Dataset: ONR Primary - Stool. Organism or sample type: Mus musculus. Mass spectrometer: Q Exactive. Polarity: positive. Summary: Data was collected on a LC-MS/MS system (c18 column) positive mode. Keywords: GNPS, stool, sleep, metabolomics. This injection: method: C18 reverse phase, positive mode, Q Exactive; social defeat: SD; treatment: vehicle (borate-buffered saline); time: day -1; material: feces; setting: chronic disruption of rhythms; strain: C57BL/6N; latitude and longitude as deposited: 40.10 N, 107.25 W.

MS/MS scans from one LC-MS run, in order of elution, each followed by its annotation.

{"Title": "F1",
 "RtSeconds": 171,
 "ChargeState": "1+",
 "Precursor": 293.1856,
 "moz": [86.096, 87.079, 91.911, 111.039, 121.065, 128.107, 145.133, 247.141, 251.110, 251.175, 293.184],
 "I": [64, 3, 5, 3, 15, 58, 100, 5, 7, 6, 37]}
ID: Likely formula C16H24N2O3 ([M+H]+, ion C16H25N2O3+). Likely class: Phenols.
Peak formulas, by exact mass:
  86.096 = C5H12N+
  121.065 = C8H9O+
  128.107 = C7H14NO+
  145.133 = C7H17N2O+
  251.175 = C14H23N2O2+ (C2H2O lost)
  293.184 = precursor
Possible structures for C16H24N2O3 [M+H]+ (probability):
  CC(=O)NCCCCCNC(=O)CCc1ccccc1O (in silico) (0.14)
  CC(=O)NCCCCCNC(=O)CCc1ccc(O)cc1 (in silico) (0.03)
  not listed (0.83)

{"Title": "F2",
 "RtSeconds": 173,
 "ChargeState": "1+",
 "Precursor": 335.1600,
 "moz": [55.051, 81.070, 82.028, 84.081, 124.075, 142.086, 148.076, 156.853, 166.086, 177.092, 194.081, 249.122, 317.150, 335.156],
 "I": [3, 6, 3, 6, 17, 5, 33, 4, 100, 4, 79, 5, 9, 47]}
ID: Ion formula C17H23N2O5+; adduct and structure open.
Peak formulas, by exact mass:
  81.070 = C6H9+
  84.081 = C5H10N+
  124.075 = C7H10NO+
  142.086 = C7H12NO2+
  148.076 = C9H10NO+
  166.086 = C9H12NO2+
  177.092 = C11H13O2+
  194.081 = C10H12NO3+
  317.150 = C17H21N2O4+ (H2O lost)

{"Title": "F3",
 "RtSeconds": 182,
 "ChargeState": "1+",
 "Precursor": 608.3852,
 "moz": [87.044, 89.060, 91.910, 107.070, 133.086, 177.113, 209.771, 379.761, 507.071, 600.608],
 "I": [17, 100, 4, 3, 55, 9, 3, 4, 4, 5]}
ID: C26H54O14, seen as [M+NH4]+; assigned to HO-PEG13-OH, OCCOCCOCCOCCOCCOCCOCCOCCOCCOCCOCCOCCOCCO.
Peak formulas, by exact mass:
  87.044 = C4H7O2+
  89.060 = C4H9O2+
  133.086 = C6H13O3+
  177.113 = C8H17O4+
Possible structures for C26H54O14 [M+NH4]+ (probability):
  HO-PEG13-OH, OCCOCCOCCOCCOCCOCCOCCOCCOCCOCCOCCOCCOCCO (0.96)
  not listed (0.04)

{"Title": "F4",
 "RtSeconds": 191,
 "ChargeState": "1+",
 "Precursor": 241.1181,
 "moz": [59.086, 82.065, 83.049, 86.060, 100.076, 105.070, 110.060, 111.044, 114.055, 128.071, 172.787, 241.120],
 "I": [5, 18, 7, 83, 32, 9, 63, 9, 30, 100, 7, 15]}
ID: Ion formula C11H17N2O4+; adduct and structure open.
Peak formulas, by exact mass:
  59.086 = C4H11+
  82.065 = C5H8N+
  83.049 = C5H7O+
  86.060 = C4H8NO+
  100.076 = C5H10NO+
  105.070 = C8H9+
  110.060 = C6H8NO+
  111.044 = C6H7O2+
  114.055 = C5H8NO2+
  128.071 = C6H10NO2+
  241.120 = precursor

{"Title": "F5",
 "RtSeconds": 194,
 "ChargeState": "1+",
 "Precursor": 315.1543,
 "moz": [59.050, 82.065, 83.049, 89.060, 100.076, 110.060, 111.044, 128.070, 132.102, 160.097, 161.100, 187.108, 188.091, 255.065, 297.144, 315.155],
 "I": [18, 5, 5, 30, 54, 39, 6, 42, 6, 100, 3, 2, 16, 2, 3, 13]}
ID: Level 4: C14H23N2O6+.
Peak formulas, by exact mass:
  59.050 = C3H7O+
  82.065 = C5H8N+
  83.049 = C5H7O+
  89.060 = C4H9O2+
  100.076 = C5H10NO+
  110.060 = C6H8NO+
  111.044 = C6H7O2+
  128.070 = C6H10NO2+
  132.102 = C6H14NO2+
  160.097 = C7H14NO3+
  188.091 = C8H14NO4+
  315.155 = precursor

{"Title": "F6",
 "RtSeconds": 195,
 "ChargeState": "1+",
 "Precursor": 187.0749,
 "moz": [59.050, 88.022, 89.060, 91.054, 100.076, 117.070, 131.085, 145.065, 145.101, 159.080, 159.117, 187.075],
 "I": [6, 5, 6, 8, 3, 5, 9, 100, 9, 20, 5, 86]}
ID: Ion formula C12H11O2+; adduct and structure open.
Peak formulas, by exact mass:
  91.054 = C7H7+ (C5H4O2 lost)
  117.070 = C9H9+ (C3H2O2 lost)
  131.085 = C10H11+ (C2O2 lost)
  145.065 = C10H9O+ (C2H2O lost)
  159.080 = C11H11O+ (CO lost)
  187.075 = precursor

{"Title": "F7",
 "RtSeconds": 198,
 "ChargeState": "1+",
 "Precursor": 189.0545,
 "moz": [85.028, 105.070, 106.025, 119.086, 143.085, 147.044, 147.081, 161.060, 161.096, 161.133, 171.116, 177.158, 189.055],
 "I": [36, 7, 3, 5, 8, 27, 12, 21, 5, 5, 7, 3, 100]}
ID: Ion formula C11H9O3+; adduct and structure open.
Peak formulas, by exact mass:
  85.028 = C4H5O2+
  105.070 = C8H9+ (C3O3 lost)
  147.044 = C9H7O2+ (C2H2O lost)
  161.060 = C10H9O2+ (CO lost)
  189.055 = precursor

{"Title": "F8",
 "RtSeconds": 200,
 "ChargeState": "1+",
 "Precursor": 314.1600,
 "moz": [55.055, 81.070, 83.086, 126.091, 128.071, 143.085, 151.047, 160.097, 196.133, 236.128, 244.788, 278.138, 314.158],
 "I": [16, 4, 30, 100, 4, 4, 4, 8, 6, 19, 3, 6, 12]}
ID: Ion formula C15H24NO6+; adduct and structure open.
Peak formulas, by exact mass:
  55.055 = C4H7+
  81.070 = C6H9+
  83.086 = C6H11+
  126.091 = C7H12NO+
  128.071 = C6H10NO2+
  160.097 = C7H14NO3+
  196.133 = C11H18NO2+
  236.128 = C13H18NO3+ (C2H6O3 lost)
  278.138 = C15H20NO4+ (2 H2O lost)
  314.158 = precursor

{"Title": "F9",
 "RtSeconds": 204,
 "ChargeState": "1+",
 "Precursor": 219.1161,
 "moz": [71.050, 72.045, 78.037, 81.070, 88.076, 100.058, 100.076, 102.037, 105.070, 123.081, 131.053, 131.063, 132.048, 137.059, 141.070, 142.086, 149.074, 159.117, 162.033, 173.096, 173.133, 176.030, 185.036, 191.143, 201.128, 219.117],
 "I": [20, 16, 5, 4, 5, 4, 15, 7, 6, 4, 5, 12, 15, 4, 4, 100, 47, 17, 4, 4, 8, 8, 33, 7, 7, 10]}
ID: Likely formula C9H18N2O2S ([M+H]+, ion C9H19N2O2S+).
Peak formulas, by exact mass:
  71.050 = C4H7O+
  72.045 = C3H6NO+
  78.037 = C2H8NS+
  88.076 = C4H10NO+
  100.076 = C5H10NO+
  102.037 = C4H8NS+
  105.070 = C8H9+
  123.081 = C8H11O+ (CH8N2OS lost)
  131.053 = C6H11OS+ (C3H8N2O lost)
  131.063 = C5H11N2S+ (C4H8O2 lost)
  132.048 = C5H10NOS+ (C4H9NO lost)
  142.086 = C7H12NO2+ (C2H7NS lost)
  149.074 = C5H13N2OS+ (C4H6O lost)
  219.117 = precursor
Possible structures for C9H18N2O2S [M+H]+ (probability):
  CC(C)C(=O)NCCC(=O)NCCS (in silico) (0.16)
  N-[3-oxo-3-(2-sulfanylethylamino)propyl]butanamide, CCCC(=O)NCCC(=O)NCCS (0.08)
  not listed (0.76)

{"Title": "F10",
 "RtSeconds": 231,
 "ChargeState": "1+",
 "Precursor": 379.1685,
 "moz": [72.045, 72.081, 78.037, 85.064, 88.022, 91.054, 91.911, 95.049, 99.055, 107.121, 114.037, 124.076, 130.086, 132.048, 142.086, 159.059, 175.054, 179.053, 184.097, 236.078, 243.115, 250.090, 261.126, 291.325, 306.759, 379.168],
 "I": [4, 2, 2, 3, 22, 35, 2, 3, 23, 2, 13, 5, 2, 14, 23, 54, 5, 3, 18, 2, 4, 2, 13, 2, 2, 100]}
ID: Ion formula C19H27N2O4S+; adduct and structure open.
Peak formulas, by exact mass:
  72.045 = C3H6NO+
  72.081 = C4H10N+
  85.064 = C5H9O+
  88.022 = C3H6NS+
  91.054 = C7H7+
  95.049 = C6H7O+
  99.055 = C4H7N2O+
  114.037 = C5H8NS+
  124.076 = C7H10NO+
  130.086 = C6H12NO2+
  132.048 = C5H10NOS+
  142.086 = C7H12NO2+
  159.059 = C6H11N2OS+
  179.053 = C10H11OS+
  184.097 = C9H14NO3+
  243.115 = C11H19N2O2S+
  250.090 = C13H16NO2S+
  261.126 = C11H21N2O3S+
  379.168 = precursor
Possible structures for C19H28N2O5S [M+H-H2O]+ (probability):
  CC(C)(CO)C(O)C(=O)NCCC(=O)NCCSC(=O)Cc1ccccc1 (in silico) (0.13)
  not listed (0.87)

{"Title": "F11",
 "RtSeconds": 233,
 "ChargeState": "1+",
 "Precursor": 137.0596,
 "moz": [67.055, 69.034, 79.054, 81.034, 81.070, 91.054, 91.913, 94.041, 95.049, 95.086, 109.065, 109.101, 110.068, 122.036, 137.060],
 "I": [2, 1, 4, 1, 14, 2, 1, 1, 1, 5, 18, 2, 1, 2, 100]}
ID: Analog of Hydroquinone (Oc1ccc(O)cc1); mass difference +26.0157, +C2H2. That gives C8H8O2 ([M+H]+). Most simply C2H2 more (two carbons and a double bond), position undetermined. Treat the relationship as a lead only.
Peak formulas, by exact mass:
  67.055 = C5H7+ (C3H2O2 lost)
  69.034 = C4H5O+ (C4H4O lost)
  79.054 = C6H7+ (C2H2O2 lost)
  81.034 = C5H5O+ (C3H4O lost)
  81.070 = C6H9+ (C2O2 lost)
  91.054 = C7H7+ (CH2O2 lost)
  95.049 = C6H7O+ (C2H2O lost)
  109.065 = C7H9O+ (CO lost)
  137.060 = precursor

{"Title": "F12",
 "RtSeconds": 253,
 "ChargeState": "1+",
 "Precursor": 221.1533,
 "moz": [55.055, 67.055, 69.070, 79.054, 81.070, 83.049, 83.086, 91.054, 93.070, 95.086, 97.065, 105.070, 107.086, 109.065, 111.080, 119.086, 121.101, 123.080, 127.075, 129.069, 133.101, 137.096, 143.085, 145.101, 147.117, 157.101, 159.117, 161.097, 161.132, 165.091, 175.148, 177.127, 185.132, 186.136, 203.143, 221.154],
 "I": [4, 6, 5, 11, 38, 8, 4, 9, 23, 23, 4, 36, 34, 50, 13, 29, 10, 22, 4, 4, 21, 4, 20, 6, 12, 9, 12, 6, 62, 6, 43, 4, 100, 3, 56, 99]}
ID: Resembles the [M+H]+ spectrum of Valerenic acid (CC(=CC1CCC(C)C2CCC(C)=C12)C(=O)O, m/z 235.1693); the precursor differs by -CH2. Ion C14H21O2+, neutral C14H20O2. Reads as one CH2 fewer (demethylated form or lower homolog). The formula is firmer than the structure.
Peak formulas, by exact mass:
  67.055 = C5H7+
  69.070 = C5H9+
  79.054 = C6H7+
  81.070 = C6H9+
  83.049 = C5H7O+
  83.086 = C6H11+
  91.054 = C7H7+
  93.070 = C7H9+
  95.086 = C7H11+
  97.065 = C6H9O+
  105.070 = C8H9+
  107.086 = C8H11+
  109.065 = C7H9O+
  111.080 = C7H11O+
  119.086 = C9H11+
  121.101 = C9H13+
  123.080 = C8H11O+ (C6H10O lost)
  133.101 = C10H13+ (C4H8O2 lost)
  137.096 = C9H13O+ (C5H8O lost)
  143.085 = C11H11+ (C3H10O2 lost)
  145.101 = C11H13+ (C3H8O2 lost)
  147.117 = C11H15+ (C3H6O2 lost)
  157.101 = C12H13+ (C2H8O2 lost)
  159.117 = C12H15+ (C2H6O2 lost)
  161.097 = C11H13O+ (C3H8O lost)
  161.132 = C12H17+ (C2H4O2 lost)
  165.091 = C10H13O2+ (C4H8 lost)
  175.148 = C13H19+ (CH2O2 lost)
  185.132 = C14H17+ (2 H2O lost)
  203.143 = C14H19O+ (H2O lost)
  221.154 = precursor

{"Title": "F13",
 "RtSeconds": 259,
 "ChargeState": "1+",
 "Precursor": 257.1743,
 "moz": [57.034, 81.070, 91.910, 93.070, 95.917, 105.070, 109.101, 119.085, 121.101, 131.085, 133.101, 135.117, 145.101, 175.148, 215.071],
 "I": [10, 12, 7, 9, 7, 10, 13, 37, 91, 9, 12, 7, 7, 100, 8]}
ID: Ion formula C14H25O4+; adduct and structure open.
Peak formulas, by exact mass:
  57.034 = C3H5O+
  81.070 = C6H9+
  93.070 = C7H9+
  105.070 = C8H9+
  109.101 = C8H13+
  119.085 = C9H11+
  121.101 = C9H13+
  131.085 = C10H11+
  133.101 = C10H13+
  135.117 = C10H15+
  145.101 = C11H13+
  175.148 = C13H19+ (CH6O4 lost)

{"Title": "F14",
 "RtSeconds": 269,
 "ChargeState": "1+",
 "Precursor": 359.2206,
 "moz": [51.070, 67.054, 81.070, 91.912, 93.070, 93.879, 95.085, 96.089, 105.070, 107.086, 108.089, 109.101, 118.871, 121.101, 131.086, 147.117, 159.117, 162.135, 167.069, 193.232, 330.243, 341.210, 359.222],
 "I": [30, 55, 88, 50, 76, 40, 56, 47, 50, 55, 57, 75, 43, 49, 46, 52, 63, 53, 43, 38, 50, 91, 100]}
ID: Ion formula C22H31O4+; adduct and structure open.
Peak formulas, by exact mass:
  67.054 = C5H7+
  81.070 = C6H9+
  93.070 = C7H9+
  95.085 = C7H11+
  105.070 = C8H9+
  107.086 = C8H11+
  109.101 = C8H13+
  121.101 = C9H13+
  131.086 = C10H11+
  147.117 = C11H15+
  159.117 = C12H15+
  167.069 = C9H11O3+
  341.210 = C22H29O3+ (H2O lost)
  359.222 = precursor

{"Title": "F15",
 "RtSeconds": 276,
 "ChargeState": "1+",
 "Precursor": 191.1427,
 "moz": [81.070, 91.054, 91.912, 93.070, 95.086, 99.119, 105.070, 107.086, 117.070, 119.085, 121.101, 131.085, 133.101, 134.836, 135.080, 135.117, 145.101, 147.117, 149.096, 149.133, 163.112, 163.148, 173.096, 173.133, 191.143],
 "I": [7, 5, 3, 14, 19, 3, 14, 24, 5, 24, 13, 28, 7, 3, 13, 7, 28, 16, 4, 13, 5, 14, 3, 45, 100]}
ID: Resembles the [M+H-2H2O]+ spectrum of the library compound (CC(C)(O)C1CC=C(CCO)C(O)C1, m/z 165.1274); the precursor differs by +C2H2. That gives C13H19O+. Probably C2H2 more (two carbons and a double bond); the site is not known. Treat the relationship as a lead only.
Peak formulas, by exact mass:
  81.070 = C6H9+
  91.054 = C7H7+
  93.070 = C7H9+ (C6H10O lost)
  95.086 = C7H11+ (C6H8O lost)
  105.070 = C8H9+ (C5H10O lost)
  107.086 = C8H11+ (C5H8O lost)
  117.070 = C9H9+ (C4H10O lost)
  119.085 = C9H11+ (C4H8O lost)
  121.101 = C9H13+ (C4H6O lost)
  131.085 = C10H11+ (C3H8O lost)
  133.101 = C10H13+ (C3H6O lost)
  135.080 = C9H11O+ (C4H8 lost)
  135.117 = C10H15+ (C3H4O lost)
  145.101 = C11H13+ (C2H6O lost)
  147.117 = C11H15+ (C2H4O lost)
  149.096 = C10H13O+ (C3H6 lost)
  149.133 = C11H17+ (C2H2O lost)
  163.112 = C11H15O+ (C2H4 lost)
  163.148 = C12H19+ (CO lost)
  173.133 = C13H17+ (H2O lost)
  191.143 = precursor

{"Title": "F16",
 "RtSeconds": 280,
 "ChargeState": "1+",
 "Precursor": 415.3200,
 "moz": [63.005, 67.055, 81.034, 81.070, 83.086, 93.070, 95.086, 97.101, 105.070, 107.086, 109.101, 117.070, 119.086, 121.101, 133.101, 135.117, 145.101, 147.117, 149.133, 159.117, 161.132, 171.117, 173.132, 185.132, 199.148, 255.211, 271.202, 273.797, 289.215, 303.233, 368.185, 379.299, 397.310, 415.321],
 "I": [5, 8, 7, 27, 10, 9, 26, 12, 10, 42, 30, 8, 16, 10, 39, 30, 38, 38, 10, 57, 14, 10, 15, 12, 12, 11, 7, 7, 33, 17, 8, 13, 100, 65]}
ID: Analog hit: Muricholic acid | CC(CCC(=O)O)C1CCC2C3C(O)C(O)C4CC(O)CCC4(C)C3CCC12C | [M+H-2H2O]+ | delta +42.0470 | +C3H6. Ion formula C27H43O3+. Treat the relationship as a lead only.
Peak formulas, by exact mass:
  67.055 = C5H7+
  81.070 = C6H9+
  83.086 = C6H11+
  93.070 = C7H9+
  95.086 = C7H11+
  97.101 = C7H13+
  105.070 = C8H9+
  107.086 = C8H11+
  109.101 = C8H13+
  119.086 = C9H11+
  121.101 = C9H13+
  133.101 = C10H13+
  135.117 = C10H15+
  145.101 = C11H13+
  147.117 = C11H15+
  149.133 = C11H17+
  159.117 = C12H15+
  161.132 = C12H17+
  173.132 = C13H17+
  185.132 = C14H17+
  199.148 = C15H19+
  255.211 = C19H27+
  379.299 = C27H39O+ (2 H2O lost)
  397.310 = C27H41O2+ (H2O lost)
  415.321 = precursor

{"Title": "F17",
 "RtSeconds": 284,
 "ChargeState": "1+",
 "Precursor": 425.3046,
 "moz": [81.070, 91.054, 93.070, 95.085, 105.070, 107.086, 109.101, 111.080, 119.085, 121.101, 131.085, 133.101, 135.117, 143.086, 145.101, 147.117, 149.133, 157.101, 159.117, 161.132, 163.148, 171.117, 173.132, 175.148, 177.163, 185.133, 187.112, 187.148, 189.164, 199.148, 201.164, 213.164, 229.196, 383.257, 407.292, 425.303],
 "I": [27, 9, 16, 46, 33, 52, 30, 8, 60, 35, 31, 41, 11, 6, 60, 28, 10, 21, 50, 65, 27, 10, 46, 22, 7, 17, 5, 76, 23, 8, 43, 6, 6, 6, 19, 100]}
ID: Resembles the [M+H]+ spectrum of 3-Hydroxy-11-ursen-28,13-olide (CC1CCC23CCC4(C)C5(C)CCC6C(C)(C)C(O)CCC6(C)C5C=CC4(OC2=O)C3C1C, m/z 455.3520); the precursor differs by -C2H6. Formula C28H40O3, [M+H]+. The scaffold is a hypothesis.
Peak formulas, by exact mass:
  81.070 = C6H9+
  91.054 = C7H7+
  93.070 = C7H9+
  95.085 = C7H11+
  105.070 = C8H9+
  107.086 = C8H11+
  109.101 = C8H13+
  111.080 = C7H11O+
  119.085 = C9H11+
  121.101 = C9H13+
  131.085 = C10H11+
  133.101 = C10H13+
  135.117 = C10H15+
  143.086 = C11H11+
  145.101 = C11H13+
  147.117 = C11H15+
  149.133 = C11H17+
  157.101 = C12H13+
  159.117 = C12H15+
  161.132 = C12H17+
  163.148 = C12H19+
  171.117 = C13H15+
  173.132 = C13H17+
  175.148 = C13H19+
  177.163 = C13H21+
  185.133 = C14H17+
  187.148 = C14H19+
  189.164 = C14H21+
  199.148 = C15H19+
  201.164 = C15H21+
  213.164 = C16H21+
  229.196 = C17H25+
  425.303 = precursor

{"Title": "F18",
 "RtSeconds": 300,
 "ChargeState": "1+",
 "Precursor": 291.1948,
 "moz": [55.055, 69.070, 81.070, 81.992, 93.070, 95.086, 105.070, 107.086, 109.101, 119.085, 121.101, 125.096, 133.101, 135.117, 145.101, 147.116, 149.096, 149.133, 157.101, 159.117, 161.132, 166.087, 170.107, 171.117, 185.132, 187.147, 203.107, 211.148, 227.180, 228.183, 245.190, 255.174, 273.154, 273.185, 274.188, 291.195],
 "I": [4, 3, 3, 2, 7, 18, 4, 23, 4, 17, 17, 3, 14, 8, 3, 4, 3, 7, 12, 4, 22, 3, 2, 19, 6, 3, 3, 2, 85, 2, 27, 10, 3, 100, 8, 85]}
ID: Level 3: related to the [M+H-H2O]+ ion of 12,15-dihydroxy-7-methyl-8-oxabicyclo[11.3.0]hexadeca-2,10-dien-9-one, CC1CCCC=CC2CC(O)CC2C(O)C=CC(=O)O1, with +C2H4 (+28.0313 Da). Ion formula C18H27O3+. Treat the relationship as a lead only.
Peak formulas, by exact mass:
  81.070 = C6H9+
  93.070 = C7H9+
  95.086 = C7H11+
  105.070 = C8H9+
  107.086 = C8H11+
  109.101 = C8H13+
  119.085 = C9H11+
  121.101 = C9H13+
  133.101 = C10H13+
  135.117 = C10H15+
  145.101 = C11H13+
  147.116 = C11H15+
  149.133 = C11H17+
  157.101 = C12H13+
  159.117 = C12H15+
  161.132 = C12H17+
  171.117 = C13H15+
  185.132 = C14H17+
  203.107 = C13H15O2+ (C5H12O lost)
  211.148 = C16H19+ (C2H8O3 lost)
  227.180 = C17H23+ (CH2O2 + H2O lost)
  245.190 = C17H25O+ (CH2O2 lost)
  255.174 = C18H23O+ (2 H2O lost)
  273.185 = C18H25O2+ (H2O lost)
  291.195 = precursor

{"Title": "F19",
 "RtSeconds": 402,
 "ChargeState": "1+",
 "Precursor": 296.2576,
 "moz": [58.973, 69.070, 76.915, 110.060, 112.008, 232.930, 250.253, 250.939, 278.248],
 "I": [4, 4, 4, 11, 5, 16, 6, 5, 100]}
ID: Ion formula C18H34NO2+; adduct and structure open.
Peak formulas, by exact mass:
  110.060 = C6H8NO+
  250.253 = C17H32N+ (CH2O2 lost)
  278.248 = C18H32NO+ (H2O lost)
